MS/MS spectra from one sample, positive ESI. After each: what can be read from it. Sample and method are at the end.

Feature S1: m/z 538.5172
264.2679 / 1000 (C18H34N+)
282.2771 / 297 (C18H36NO+)
520.5106 / 286
265.2732 / 100
252.2673 / 73 (C17H34N+)
521.5045 / 73
502.4949 / 59 (C34H64NO+ (loss of 2 H2O))
299.3072 / 51
490.4983 / 51 (C33H64NO+ (loss of CH4O2))
236.2299 / 46
283.2913 / 45
266.2701 / 41
503.4916 / 29
123.1160 / 27
224.0614 / 27
284.2836 / 24
284.9696 / 24
293.1429 / 23
256.2571 / 22
110.0899 / 21
295.1572 / 21
193.0996 / 20
Level 3: Cer 18:1;O2/16:0 | C34H67NO3 | [M+H]+. RT 9.5 min.

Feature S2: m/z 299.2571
299.2570 / 1000 (precursor)
141.1277 / 885 (C9H17O+)
253.2526 / 753 (C17H33O+ (loss of CH2O2))
97.1004 / 287 (C7H13+)
81.0696 / 239 (C6H9+)
95.0865 / 239
123.1170 / 218 (C9H15+)
139.1492 / 216
281.2391 / 198
245.2298 / 175
189.1681 / 155
142.1310 / 141
264.2427 / 141
165.1228 / 129
245.1989 / 126
82.0768 / 115
83.0830 / 112
135.1099 / 103
137.1099 / 101
219.2092 / 101 (C16H27+ (loss of C2H8O3))
165.1614 / 98
167.1475 / 86
The ion is C18H35O3+. RT 5.6 min.

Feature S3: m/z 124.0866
124.0856 / 1000 (precursor)
83.0599 / 40 (C4H7N2+ (loss of C2H3N))
84.0411 / 22
80.0474 / 18
95.0598 / 18 (C5H7N2+ (loss of CH3N))
The ion is C6H10N3+. RT 8.6 min.

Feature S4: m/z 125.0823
125.0811 / 1000 (precursor)
83.0603 / 255 (C4H7N2+ (loss of CH2N2))
107.0590 / 81
84.0524 / 41
Likely formula C5H8N4 ([M+H]+, ion C5H9N4+). RT 10.0 min.
Candidates for C5H8N4 [M+H]+, with the chance of each: 5,6-dimethyl-1,2,4-triazin-3-amine, Cc1nnc(N)nc1C 0.05 | 5-ethyl-1,5-dihydro-1,2,4-triazole-4-carbonitrile, CCC1NN=CN1C#N 0.04 | 2-methylimidazole-1-carboximidamide, Cc1nccn1C(=N)N 0.04 | something else 0.87

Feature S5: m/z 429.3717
429.3722 / 1000 (precursor)
165.0904 / 592 (C10H13O2+)
163.1105 / 112 (C11H15O+)
205.1209 / 80 (C13H17O2+)
166.0936 / 67
191.1051 / 58 (C12H15O2+)
177.0914 / 52 (C11H13O2+)
219.1375 / 43 (C14H19O2+)
137.0955 / 37 (C9H13O+)
411.3613 / 36 (C29H47O+ (loss of H2O))
233.1535 / 35 (C15H21O2+)
164.0840 / 29
275.1983 / 29 (C18H27O2+)
175.1101 / 25 (C12H15O+)
289.2139 / 24 (C19H29O2+)
247.1694 / 23
373.3087 / 22
149.0967 / 22
206.1259 / 22
261.1823 / 20
401.3397 / 20
331.2583 / 17
The ion is C29H49O2+. RT 9.3 min.

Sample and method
Source: Homo sapiens
Acquired on: maXis
Sample: clinical group: liver cirrhosis; material: feces; extract: methanol-water (1:1); method: reverse phase C18, ESI positive, maXis II
Dataset: twin study
Repository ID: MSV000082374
